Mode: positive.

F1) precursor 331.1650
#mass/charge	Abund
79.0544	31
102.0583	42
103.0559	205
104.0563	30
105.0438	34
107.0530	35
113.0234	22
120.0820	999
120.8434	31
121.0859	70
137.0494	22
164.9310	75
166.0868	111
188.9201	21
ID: The ion is C18H23N2O4+. Class: Carboxylic acids and derivatives. It comes off at 1.0 min.
Fragment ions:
- 103.0559 = C8H7+
- 120.0820 = C8H10N+
- 166.0868 = C9H12NO2+
Ranked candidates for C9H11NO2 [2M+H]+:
- 0.30 Phenylalanine, NC(Cc1ccccc1)C(=O)O
- 0.70 not listed

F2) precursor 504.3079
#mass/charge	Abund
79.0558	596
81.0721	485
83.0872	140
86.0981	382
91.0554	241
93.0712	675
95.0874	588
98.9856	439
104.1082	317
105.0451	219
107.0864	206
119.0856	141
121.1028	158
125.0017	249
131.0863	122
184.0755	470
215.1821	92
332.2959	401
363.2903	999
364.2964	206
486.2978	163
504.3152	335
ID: The ion is C25H47NO7P+. Class: Glycerophospholipids. It comes off at 3.4 min.
Fragment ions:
- 79.0558 = C6H7+
- 81.0721 = C6H9+
- 83.0872 = C6H11+
- 86.0981 = C5H12N+
- 91.0554 = C7H7+
- 93.0712 = C7H9+
- 95.0874 = C7H11+
- 98.9856 = H4O4P+
- 104.1082 = C5H14NO+
- 107.0864 = C8H11+
- 119.0856 = C9H11+
- 121.1028 = C9H13+
- 125.0017 = C2H6O4P+
- 131.0863 = C10H11+
- 215.1821 = C16H23+
- 332.2959 = C22H38NO+
- 363.2903 = C23H39O3+
- 486.2978 = C25H45NO6P+ (H2O lost)
- 504.3152 = C25H47NO7P+ precursor

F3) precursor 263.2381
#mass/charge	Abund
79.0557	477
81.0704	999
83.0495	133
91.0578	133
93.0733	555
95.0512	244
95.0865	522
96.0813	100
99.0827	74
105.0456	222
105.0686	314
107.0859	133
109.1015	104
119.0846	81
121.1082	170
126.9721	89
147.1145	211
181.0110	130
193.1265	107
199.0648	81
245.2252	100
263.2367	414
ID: The ion is C18H31O+. It comes off at 3.6 min.
Fragment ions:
- 79.0557 = C6H7+
- 81.0704 = C6H9+
- 83.0495 = C5H7O+
- 95.0512 = C6H7O+
- 95.0865 = C7H11+
- 99.0827 = C6H11O+
- 105.0686 = C8H9+
- 107.0859 = C8H11+
- 109.1015 = C8H13+
- 119.0846 = C9H11+
- 245.2252 = C18H29+ (H2O lost)
- 263.2367 = C18H31O+ precursor

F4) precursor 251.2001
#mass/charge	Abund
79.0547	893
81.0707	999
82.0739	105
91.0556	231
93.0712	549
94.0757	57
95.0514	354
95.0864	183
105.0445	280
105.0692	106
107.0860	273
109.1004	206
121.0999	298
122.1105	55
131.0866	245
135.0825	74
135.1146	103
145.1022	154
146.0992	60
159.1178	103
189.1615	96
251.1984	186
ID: The ion is C16H27O2+. It comes off at 3.3 min.
Fragment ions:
- 79.0547 = C6H7+
- 81.0707 = C6H9+
- 91.0556 = C7H7+
- 93.0712 = C7H9+
- 95.0514 = C6H7O+
- 95.0864 = C7H11+
- 105.0692 = C8H9+
- 107.0860 = C8H11+
- 109.1004 = C8H13+
- 131.0866 = C10H11+
- 135.0825 = C9H11O+

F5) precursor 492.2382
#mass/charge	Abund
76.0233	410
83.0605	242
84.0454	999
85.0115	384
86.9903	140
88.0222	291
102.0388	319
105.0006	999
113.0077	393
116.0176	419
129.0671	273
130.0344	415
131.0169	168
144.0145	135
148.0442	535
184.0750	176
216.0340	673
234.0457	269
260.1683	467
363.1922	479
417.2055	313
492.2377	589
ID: Likely formula C21H37N3O8S ([M+H]+, ion C21H38N3O8S+). Class: Carboxylic acids and derivatives. It comes off at 2.7 min.
Fragment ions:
- 76.0233 = C2H6NS+
- 83.0605 = C4H7N2+
- 84.0454 = C4H6NO+
- 85.0115 = C4H5S+
- 86.9903 = C3H3OS+
- 88.0222 = C3H6NS+
- 102.0388 = C4H8NS+
- 105.0006 = C3H5O2S+
- 116.0176 = C4H6NOS+
- 129.0671 = C5H9N2O2+
- 130.0344 = C5H8NOS+
- 131.0169 = C5H7O2S+
- 144.0145 = CH6NO7+
- 148.0442 = C5H10NO2S+
- 216.0340 = C8H10NO4S+
- 234.0457 = C8H12NO5S+
- 363.1922 = C19H27N2O5+
- 417.2055 = C19H33N2O6S+ (C2H5NO2 lost)
- 492.2377 = C21H38N3O8S+ precursor
Ranked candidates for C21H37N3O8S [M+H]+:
- 0.14 CCCCCCCCOC(=O)CCSCC(NC(=O)CCC(N)C(=O)O)C(=O)NCC(=O)O (in silico)
- 0.03 CCCCC(CC)COC(=O)CCSCC(NC(=O)CCC(N)C(=O)O)C(=O)NCC(=O)O (in silico)
- 0.83 not listed

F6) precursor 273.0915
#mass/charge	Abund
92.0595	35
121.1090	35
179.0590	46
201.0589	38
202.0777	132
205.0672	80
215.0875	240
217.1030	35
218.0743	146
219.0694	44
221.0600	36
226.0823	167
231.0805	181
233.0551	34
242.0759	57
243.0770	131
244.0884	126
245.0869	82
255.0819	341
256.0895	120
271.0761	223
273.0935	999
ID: The ion is C19H13O2+. It comes off at 3.0 min.
Fragment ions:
- 205.0672 = C15H9O+ (C4H4O lost)
- 215.0875 = C17H11+ (C2H2O2 lost)
- 217.1030 = C17H13+ (C2O2 lost)
- 221.0600 = C15H9O2+ (C4H4 lost)
- 231.0805 = C17H11O+ (C2H2O lost)
- 255.0819 = C19H11O+ (H2O lost)
- 273.0935 = C19H13O2+ precursor

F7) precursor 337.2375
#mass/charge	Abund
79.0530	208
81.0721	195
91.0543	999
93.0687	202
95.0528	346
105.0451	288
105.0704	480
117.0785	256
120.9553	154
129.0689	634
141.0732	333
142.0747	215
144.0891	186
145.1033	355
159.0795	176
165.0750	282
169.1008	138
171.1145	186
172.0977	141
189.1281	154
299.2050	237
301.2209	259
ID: The ion is C20H33O4+. It comes off at 2.9 min.
Fragment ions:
- 79.0530 = C6H7+
- 81.0721 = C6H9+
- 91.0543 = C7H7+
- 93.0687 = C7H9+
- 105.0704 = C8H9+
- 129.0689 = C10H9+
- 145.1033 = C11H13+
- 159.0795 = C11H11O+
- 169.1008 = C13H13+
- 189.1281 = C13H17O+
- 301.2209 = C20H29O2+ (2 H2O lost)

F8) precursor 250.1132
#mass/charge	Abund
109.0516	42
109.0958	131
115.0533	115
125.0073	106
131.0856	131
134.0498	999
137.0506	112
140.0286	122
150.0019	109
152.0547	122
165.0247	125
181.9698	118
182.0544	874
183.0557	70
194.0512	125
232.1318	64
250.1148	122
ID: Likely formula C11H15N5S ([M+H]+, ion C11H16N5S+). Class: Imidazopyrimidines. It comes off at 2.7 min.
Fragment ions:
- 109.0516 = C4H5N4+
- 140.0286 = C5H6N3S+
- 152.0547 = C8H10NS+ (C3H6N4 lost)
- 165.0247 = C6H5N4S+ (C5H11N lost)
- 194.0512 = C7H8N5S+ (C4H8 lost)
- 250.1148 = C11H16N5S+ precursor
Ranked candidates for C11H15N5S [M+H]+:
- 0.34 N-(3-methylbut-2-enyl)-2-methylsulfanyl-7H-purin-6-amine, CSc1nc(NCC=C(C)C)c2[nH]cnc2n1
- 0.66 not listed

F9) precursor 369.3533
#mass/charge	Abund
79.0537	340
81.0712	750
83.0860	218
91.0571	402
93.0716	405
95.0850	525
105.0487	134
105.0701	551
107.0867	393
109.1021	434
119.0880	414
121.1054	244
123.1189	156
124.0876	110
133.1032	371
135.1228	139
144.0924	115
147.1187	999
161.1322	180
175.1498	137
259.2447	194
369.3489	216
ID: The ion is C27H45+. Class: Steroids and steroid derivatives. It comes off at 5.0 min.
Fragment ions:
- 79.0537 = C6H7+
- 81.0712 = C6H9+
- 83.0860 = C6H11+
- 93.0716 = C7H9+
- 95.0850 = C7H11+
- 105.0701 = C8H9+
- 107.0867 = C8H11+
- 109.1021 = C8H13+
- 119.0880 = C9H11+
- 123.1189 = C9H15+
- 133.1032 = C10H13+
- 147.1187 = C11H15+
- 161.1322 = C12H17+
- 175.1498 = C13H19+
- 259.2447 = C19H31+

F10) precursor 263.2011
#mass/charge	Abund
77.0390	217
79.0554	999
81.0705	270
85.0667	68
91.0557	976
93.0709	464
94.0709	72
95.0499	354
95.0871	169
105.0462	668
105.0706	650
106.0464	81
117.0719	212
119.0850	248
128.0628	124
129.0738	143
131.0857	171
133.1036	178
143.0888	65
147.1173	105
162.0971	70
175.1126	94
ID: The ion is C17H27O2+. It comes off at 3.3 min.
Fragment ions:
- 77.0390 = C6H5+
- 79.0554 = C6H7+
- 81.0705 = C6H9+
- 85.0667 = C5H9O+
- 91.0557 = C7H7+
- 93.0709 = C7H9+
- 95.0499 = C6H7O+
- 95.0871 = C7H11+
- 105.0706 = C8H9+
- 117.0719 = C9H9+
- 119.0850 = C9H11+
- 131.0857 = C10H11+
- 133.1036 = C10H13+
- 147.1173 = C11H15+
- 175.1126 = C12H15O+ (C5H12O lost)

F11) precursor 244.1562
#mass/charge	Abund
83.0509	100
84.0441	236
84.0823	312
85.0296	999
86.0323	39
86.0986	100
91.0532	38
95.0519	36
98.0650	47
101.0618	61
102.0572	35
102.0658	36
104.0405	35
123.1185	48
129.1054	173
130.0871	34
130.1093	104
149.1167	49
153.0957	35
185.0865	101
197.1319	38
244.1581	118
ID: The ion is C12H22NO4+. It comes off at 2.3 min.
Fragment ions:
- 83.0509 = C5H7O+
- 84.0441 = C4H6NO+
- 84.0823 = C5H10N+
- 85.0296 = C4H5O2+
- 86.0986 = C5H12N+
- 101.0618 = C5H9O2+
- 123.1185 = C9H15+
- 149.1167 = C7H17O3+ (C5H5NO lost)
- 244.1581 = C12H22NO4+ precursor

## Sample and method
Organism or sample type: Mus musculus
Instrument: maXis
Preparation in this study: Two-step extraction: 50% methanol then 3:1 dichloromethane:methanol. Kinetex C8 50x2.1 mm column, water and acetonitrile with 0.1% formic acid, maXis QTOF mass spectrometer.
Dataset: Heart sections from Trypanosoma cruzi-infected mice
